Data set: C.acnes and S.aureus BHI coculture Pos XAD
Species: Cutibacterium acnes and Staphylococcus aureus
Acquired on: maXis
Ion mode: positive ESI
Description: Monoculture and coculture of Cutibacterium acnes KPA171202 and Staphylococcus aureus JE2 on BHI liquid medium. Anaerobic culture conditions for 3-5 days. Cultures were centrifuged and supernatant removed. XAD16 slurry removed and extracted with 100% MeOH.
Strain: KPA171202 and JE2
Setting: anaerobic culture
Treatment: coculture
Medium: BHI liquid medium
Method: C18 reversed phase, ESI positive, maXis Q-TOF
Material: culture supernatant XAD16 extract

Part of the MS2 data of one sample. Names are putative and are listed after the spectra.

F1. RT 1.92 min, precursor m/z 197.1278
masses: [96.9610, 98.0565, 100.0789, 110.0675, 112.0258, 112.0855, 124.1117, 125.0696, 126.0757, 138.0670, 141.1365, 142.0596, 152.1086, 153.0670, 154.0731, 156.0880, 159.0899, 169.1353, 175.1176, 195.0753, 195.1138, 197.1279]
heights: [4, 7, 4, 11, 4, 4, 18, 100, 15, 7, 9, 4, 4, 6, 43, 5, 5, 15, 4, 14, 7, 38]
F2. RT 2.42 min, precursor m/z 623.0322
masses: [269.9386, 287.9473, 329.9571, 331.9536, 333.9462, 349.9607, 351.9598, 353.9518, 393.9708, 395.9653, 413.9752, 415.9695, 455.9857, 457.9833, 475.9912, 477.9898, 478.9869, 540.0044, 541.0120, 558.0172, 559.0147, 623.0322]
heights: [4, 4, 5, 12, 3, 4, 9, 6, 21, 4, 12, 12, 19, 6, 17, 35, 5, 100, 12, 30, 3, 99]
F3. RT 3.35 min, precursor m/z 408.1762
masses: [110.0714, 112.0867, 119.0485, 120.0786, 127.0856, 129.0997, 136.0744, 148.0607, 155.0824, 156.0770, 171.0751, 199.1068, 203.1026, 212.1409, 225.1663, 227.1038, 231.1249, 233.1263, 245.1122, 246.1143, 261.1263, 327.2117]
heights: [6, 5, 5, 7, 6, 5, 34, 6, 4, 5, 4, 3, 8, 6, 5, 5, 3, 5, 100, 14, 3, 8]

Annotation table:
F1 (197.1278): Fragment formulas: 125.0696 C6H9N2O+, 124.1117 C8H14N+. Ion C10H17N2O2+, likely [M+H]+ of C10H16N2O2; structure open.
F2 (623.0322): No confident match or formula.
F3 (408.1762): Peaks explained: 245.1122 C10H17N2O5+, 136.0744 C8H10NO+, 127.0856 C6H11N2O+, 110.0714 C5H8N3+. Ion C19H26N3O7+, likely [M+H]+ of C19H25N3O7; structure open.
Candidates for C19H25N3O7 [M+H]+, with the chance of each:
- Tyr-Pro-Glu, NC(Cc1ccc(O)cc1)C(=O)N1CCCC1C(=O)NC(CCC(=O)O)C(=O)O, p=0.30
- none of these, p=0.70
